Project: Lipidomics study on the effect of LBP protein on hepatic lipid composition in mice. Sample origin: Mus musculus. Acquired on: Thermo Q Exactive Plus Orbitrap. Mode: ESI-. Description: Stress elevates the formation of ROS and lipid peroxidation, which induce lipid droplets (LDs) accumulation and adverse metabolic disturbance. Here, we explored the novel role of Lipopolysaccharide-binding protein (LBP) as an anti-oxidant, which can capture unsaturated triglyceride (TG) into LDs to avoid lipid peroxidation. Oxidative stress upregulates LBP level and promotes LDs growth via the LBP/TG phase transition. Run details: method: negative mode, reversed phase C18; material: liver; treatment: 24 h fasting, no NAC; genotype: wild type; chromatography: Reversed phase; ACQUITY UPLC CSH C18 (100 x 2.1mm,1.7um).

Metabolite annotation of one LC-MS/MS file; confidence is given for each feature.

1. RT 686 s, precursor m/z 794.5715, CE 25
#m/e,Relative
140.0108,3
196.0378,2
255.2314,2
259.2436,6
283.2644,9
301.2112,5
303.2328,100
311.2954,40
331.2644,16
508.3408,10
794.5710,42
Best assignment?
PE 20:0_20:4, C45H82NO8P, [M-H]-; phosphatidylethanolamine by its class-specific fragments.
Annotated peaks: 794.5710 = C45H81NO8P- precursor; 508.3408 = C25H51NO7P-; 331.2644 = C22H35O2-; 311.2954 = C20H39O2-; 303.2328 = C20H31O2-; 283.2644 = C18H35O2-; 259.2436 = C19H31-

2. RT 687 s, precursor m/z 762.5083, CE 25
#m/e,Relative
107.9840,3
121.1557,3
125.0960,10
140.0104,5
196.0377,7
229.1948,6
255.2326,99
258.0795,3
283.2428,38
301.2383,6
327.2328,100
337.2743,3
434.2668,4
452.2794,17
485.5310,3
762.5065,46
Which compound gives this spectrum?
PE 16:0_22:6, C43H74NO8P, [M-H]-; phosphatidylethanolamine by its class-specific fragments. Chain lengths come from the fragments; sn-positions and double-bond positions are open.
Annotated peaks: 762.5065 = C43H73NO8P- precursor; 452.2794 = C28H38NO4-; 434.2668 = C21H41NO6P-; 327.2328 = C22H31O2-; 301.2383 = C17H33O4-; 283.2428 = C21H31-; 255.2326 = C16H31O2-; 196.0377 = C5H11NO5P-

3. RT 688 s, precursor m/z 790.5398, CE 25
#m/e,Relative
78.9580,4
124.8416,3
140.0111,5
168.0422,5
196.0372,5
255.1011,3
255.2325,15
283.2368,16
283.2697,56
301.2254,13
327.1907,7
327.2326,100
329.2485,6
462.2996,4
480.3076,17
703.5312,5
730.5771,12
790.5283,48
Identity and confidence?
C45H77NO8P-; most likely C45H78NO8P as [M-H]-. No structure assigned. Likely class: Glycerophospholipids.
Annotated peaks: 329.2485 = C22H33O2-; 327.2326 = C22H31O2-; 255.2325 = C16H31O2-; 196.0372 = C5H11NO5P-; 168.0422 = C4H11NO4P-; 140.0111 = C2H7NO4P-

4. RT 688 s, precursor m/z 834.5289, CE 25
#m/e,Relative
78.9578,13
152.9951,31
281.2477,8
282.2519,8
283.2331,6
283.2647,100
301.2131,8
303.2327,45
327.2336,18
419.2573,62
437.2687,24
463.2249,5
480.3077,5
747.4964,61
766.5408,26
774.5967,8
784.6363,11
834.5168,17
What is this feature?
PS 18:0_22:6, C46H78NO10P, [M-H]-; phosphatidylserine by its class-specific fragments. Double-bond positions are not determined.
Annotated peaks: 747.4964 = C43H72O8P- (loss of C3H5NO2); 480.3077 = C23H47NO7P-; 463.2249 = C25H36O6P-; 437.2687 = C28H37O4-; 419.2573 = C21H40O6P-; 327.2336 = C22H31O2-; 303.2327 = C20H31O2-; 283.2647 = C18H35O2-; 281.2477 = C18H33O2-; 152.9951 = C3H6O5P-

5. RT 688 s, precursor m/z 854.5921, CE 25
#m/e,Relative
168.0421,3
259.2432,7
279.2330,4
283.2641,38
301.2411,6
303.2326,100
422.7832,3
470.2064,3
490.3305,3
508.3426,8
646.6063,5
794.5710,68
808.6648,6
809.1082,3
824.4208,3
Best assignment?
Level 3: PC 18:0_20:4 | C46H84NO8P | [M+HCOO]-.
Annotated peaks: 794.5710 = C45H81NO8P- (loss of C2H4O2); 303.2326 = C20H31O2-; 283.2641 = C18H35O2-; 279.2330 = C18H31O2-; 259.2432 = C19H31-

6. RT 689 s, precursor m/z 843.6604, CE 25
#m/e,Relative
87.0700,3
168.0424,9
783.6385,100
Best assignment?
Fragments are those of a sphingomyelin. Mass fits SM 41:2;O2, C46H91N2O6P, as [M+HCOO]-.
Annotated peaks: 783.6385 = C45H88N2O6P- (loss of C2H4O2); 168.0424 = C4H11NO4P-

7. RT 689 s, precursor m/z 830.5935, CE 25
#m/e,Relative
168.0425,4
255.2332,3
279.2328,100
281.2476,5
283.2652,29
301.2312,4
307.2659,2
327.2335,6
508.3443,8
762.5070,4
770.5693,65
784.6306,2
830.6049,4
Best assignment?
Lipid: PC 18:0_18:2 (C44H84NO8P, [M+HCOO]-). Double-bond positions are not determined.
Annotated peaks: 770.5693 = C43H81NO8P- (loss of C2H4O2); 327.2335 = C22H31O2-; 281.2476 = C18H33O2-; 279.2328 = C18H31O2-

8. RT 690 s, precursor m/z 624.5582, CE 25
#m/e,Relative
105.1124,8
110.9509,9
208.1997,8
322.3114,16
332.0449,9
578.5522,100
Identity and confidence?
The ion is C38H74NO5-. Likely class: Sphingolipids.
Annotated peaks: 578.5522 = C37H72NO3- (loss of CH2O2); 322.3114 = C21H40NO-

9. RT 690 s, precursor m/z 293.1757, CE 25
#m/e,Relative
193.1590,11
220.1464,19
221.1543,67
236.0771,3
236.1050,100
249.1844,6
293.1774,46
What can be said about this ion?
The ion is C17H25O4-.
Annotated peaks: 293.1774 = C17H25O4- precursor; 236.1050 = C13H16O4-•; 221.1543 = C14H21O2- (loss of C3H4O2); 220.1464 = C14H20O2-•; 193.1590 = C13H21O- (loss of C4H4O3)

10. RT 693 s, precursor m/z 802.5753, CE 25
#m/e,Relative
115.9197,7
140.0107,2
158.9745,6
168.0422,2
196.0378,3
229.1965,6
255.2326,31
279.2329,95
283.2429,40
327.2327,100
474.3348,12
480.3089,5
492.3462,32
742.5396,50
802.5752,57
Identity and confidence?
The ion is C47H81NO7P-.
Annotated peaks: 802.5752 = C47H81NO7P- precursor; 492.3462 = C25H51NO6P-; 480.3089 = C23H47NO7P-; 474.3348 = C25H49NO5P-; 327.2327 = C22H31O2-; 283.2429 = C21H31-; 279.2329 = C18H31O2-; 255.2326 = C16H31O2-; 229.1965 = C17H25-

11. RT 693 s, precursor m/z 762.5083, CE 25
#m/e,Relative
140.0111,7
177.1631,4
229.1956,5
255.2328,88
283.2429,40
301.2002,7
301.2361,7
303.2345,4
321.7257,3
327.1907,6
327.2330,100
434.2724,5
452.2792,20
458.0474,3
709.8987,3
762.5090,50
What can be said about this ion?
Fragments are those of a phosphatidylethanolamine. Mass fits PE 16:0_22:6, C43H74NO8P, as [M-H]-.
Annotated peaks: 762.5090 = C43H73NO8P- precursor; 327.2330 = C22H31O2-; 283.2429 = C21H31-; 255.2328 = C16H31O2-; 229.1956 = C17H25-; 140.0111 = C2H7NO4P-

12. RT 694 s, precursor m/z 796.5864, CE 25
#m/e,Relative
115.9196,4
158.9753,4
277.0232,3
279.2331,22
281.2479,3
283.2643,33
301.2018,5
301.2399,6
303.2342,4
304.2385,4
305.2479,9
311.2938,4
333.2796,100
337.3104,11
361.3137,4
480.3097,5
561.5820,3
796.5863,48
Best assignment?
C45H83NO8P-; most likely C45H84NO8P as [M-H]-. No structure assigned. Likely class: Glycerophospholipids.
Annotated peaks: 796.5863 = C45H83NO8P- precursor; 480.3097 = C23H47NO7P-; 337.3104 = C22H41O2-; 333.2796 = C22H37O2-; 305.2479 = C20H33O2-; 301.2018 = C16H29O5-; 283.2643 = C18H35O2-; 279.2331 = C18H31O2-

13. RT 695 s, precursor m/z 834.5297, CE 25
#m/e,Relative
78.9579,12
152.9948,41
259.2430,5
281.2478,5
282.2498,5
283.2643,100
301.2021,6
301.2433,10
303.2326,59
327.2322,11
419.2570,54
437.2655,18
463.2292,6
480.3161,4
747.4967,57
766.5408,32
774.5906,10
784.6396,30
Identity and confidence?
Lipid: PS 18:0_22:6 (C46H78NO10P, [M-H]-). Chain lengths come from the fragments; sn-positions and double-bond positions are open.
Annotated peaks: 747.4967 = C43H72O8P- (loss of C3H5NO2); 419.2570 = C21H40O6P-; 327.2322 = C22H31O2-; 303.2326 = C20H31O2-; 301.2021 = C16H29O5-; 283.2643 = C18H35O2-; 281.2478 = C18H33O2-; 259.2430 = C19H31-; 152.9948 = C3H6O5P-

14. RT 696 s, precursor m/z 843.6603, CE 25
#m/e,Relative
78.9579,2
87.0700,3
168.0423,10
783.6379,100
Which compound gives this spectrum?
Lipid: SM 41:2;O2 (C46H91N2O6P, [M+HCOO]-).
Annotated peaks: 783.6379 = C45H88N2O6P- (loss of C2H4O2); 168.0423 = C4H11NO4P-

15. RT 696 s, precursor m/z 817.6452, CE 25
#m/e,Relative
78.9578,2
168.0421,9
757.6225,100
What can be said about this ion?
[M+HCOO]- of SM 39:1;O2, C44H89N2O6P.
Annotated peaks: 757.6225 = C43H86N2O6P- (loss of C2H4O2); 168.0421 = C4H11NO4P-

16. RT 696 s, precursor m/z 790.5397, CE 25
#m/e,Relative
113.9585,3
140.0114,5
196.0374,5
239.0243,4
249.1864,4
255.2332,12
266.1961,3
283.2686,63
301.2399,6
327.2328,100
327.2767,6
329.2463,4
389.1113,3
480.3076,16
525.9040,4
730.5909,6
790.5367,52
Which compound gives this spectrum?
C45H77NO8P-; most likely C45H78NO8P as [M-H]-. No structure assigned. Likely class: Glycerophospholipids.
Annotated peaks: 790.5367 = C45H77NO8P- precursor; 327.2328 = C22H31O2-; 255.2332 = C16H31O2-; 196.0374 = C5H11NO5P-; 140.0114 = C2H7NO4P-

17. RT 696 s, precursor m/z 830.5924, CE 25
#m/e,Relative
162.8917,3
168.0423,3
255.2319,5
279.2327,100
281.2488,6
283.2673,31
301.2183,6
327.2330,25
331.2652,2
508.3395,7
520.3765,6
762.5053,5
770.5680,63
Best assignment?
C45H85NO10P-; most likely C44H84NO8P as [M+HCOO]-. No structure assigned. Likely class: Glycerophospholipids.
Annotated peaks: 770.5680 = C43H81NO8P- (loss of C2H4O2); 520.3765 = C27H55NO6P-; 508.3395 = C25H51NO7P-; 327.2330 = C22H31O2-; 281.2488 = C18H33O2-; 279.2327 = C18H31O2-; 255.2319 = C16H31O2-

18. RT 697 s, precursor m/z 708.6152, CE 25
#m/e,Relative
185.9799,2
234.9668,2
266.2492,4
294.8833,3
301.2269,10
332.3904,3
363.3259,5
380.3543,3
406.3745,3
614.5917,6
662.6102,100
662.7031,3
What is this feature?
The ion is C43H82NO6-. Likely class: Sphingolipids.
Annotated peaks: 662.6102 = C42H80NO4- (loss of CH2O2); 363.3259 = C24H43O2-

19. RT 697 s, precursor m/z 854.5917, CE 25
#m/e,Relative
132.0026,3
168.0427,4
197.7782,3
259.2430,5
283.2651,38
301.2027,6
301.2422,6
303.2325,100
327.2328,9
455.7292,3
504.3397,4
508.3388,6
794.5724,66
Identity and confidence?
Head-group and chain ions give phosphatidylcholine: PC 18:0_20:4, C46H84NO8P, [M+HCOO]-. Double-bond positions are not determined.
Annotated peaks: 508.3388 = C25H51NO7P-; 327.2328 = C22H31O2-; 303.2325 = C20H31O2-; 301.2027 = C16H29O5-; 259.2430 = C19H31-

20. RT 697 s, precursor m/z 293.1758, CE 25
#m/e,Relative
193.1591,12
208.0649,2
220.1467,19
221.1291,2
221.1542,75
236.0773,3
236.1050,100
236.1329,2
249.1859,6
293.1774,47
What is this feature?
The ion is C17H25O4-.
Annotated peaks: 293.1774 = C17H25O4- precursor; 249.1859 = C16H25O2- (loss of CO2); 236.1050 = C13H16O4-•; 221.1542 = C14H21O2- (loss of C3H4O2); 220.1467 = C14H20O2-•; 193.1591 = C13H21O- (loss of C4H4O3)

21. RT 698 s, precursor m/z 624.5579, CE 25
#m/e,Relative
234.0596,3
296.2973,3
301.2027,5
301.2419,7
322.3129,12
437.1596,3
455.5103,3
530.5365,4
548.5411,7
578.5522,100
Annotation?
The ion is C38H74NO5-.
Annotated peaks: 578.5522 = C37H72NO3- (loss of CH2O2); 548.5411 = C36H70NO2- (loss of C2H4O3); 301.2027 = C16H29O5-

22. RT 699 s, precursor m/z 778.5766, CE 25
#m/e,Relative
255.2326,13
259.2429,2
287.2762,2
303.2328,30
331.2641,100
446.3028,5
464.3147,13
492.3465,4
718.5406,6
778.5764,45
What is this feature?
[M-H]- of PE O-40:5, C45H82NO7P.
Annotated peaks: 778.5764 = C45H81NO7P- precursor; 492.3465 = C25H51NO6P-; 464.3147 = C23H47NO6P-; 446.3028 = C23H45NO5P-; 331.2641 = C22H35O2-; 303.2328 = C20H31O2-; 255.2326 = C16H31O2-

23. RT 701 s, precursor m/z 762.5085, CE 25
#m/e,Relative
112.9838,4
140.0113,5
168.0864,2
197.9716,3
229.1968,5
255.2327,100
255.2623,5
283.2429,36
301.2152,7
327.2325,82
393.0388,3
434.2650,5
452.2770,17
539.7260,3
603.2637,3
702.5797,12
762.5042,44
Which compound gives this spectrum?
Head-group and chain ions give phosphatidylethanolamine: PE 16:0_22:6, C43H74NO8P, [M-H]-.
Annotated peaks: 762.5042 = C43H73NO8P- precursor; 452.2770 = C21H43NO7P-; 327.2325 = C22H31O2-; 283.2429 = C21H31-; 255.2327 = C16H31O2-; 229.1968 = C17H25-; 140.0113 = C2H7NO4P-

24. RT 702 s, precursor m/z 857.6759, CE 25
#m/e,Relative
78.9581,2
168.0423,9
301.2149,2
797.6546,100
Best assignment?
[M+HCOO]- of SM 42:2;O2, C47H93N2O6P.
Annotated peaks: 797.6546 = C46H90N2O6P- (loss of C2H4O2); 168.0423 = C4H11NO4P-

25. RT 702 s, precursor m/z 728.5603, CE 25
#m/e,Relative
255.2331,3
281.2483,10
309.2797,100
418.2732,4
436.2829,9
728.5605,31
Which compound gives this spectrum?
The ion is C41H79NO7P-. Likely class: Glycerophospholipids.
Annotated peaks: 728.5605 = C41H79NO7P- precursor; 436.2829 = C21H43NO6P-; 309.2797 = C20H37O2-; 281.2483 = C18H33O2-

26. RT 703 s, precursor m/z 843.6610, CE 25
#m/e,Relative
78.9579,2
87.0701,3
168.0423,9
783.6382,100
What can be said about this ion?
Fragments are those of a sphingomyelin. Mass fits SM 41:2;O2, C46H91N2O6P, as [M+HCOO]-.
Annotated peaks: 783.6382 = C45H88N2O6P- (loss of C2H4O2); 168.0423 = C4H11NO4P-

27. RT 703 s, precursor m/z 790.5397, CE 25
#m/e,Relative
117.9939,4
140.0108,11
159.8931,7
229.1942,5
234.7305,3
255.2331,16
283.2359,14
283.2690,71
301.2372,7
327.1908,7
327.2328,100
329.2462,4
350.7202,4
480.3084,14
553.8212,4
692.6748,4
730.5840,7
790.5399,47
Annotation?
C45H77NO8P-; most likely C45H78NO8P as [M-H]-. No structure assigned.
Annotated peaks: 790.5399 = C45H77NO8P- precursor; 480.3084 = C23H47NO7P-; 327.2328 = C22H31O2-; 301.2372 = C17H33O4-; 255.2331 = C16H31O2-; 140.0108 = C2H7NO4P-

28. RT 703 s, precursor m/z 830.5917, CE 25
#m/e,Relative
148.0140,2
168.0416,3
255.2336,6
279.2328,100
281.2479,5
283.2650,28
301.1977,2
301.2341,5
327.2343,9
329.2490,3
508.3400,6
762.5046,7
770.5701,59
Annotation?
Head-group and chain ions give phosphatidylcholine: PC 18:0_18:2, C44H84NO8P, [M+HCOO]-.
Annotated peaks: 770.5701 = C43H81NO8P- (loss of C2H4O2); 508.3400 = C25H51NO7P-; 281.2479 = C18H33O2-; 279.2328 = C18H31O2-; 255.2336 = C16H31O2-

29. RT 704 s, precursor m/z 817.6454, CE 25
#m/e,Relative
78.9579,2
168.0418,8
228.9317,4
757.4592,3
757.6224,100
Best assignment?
Level 3: SM 39:1;O2 | C44H89N2O6P | [M+HCOO]-.
Annotated peaks: 757.6224 = C43H86N2O6P- (loss of C2H4O2)
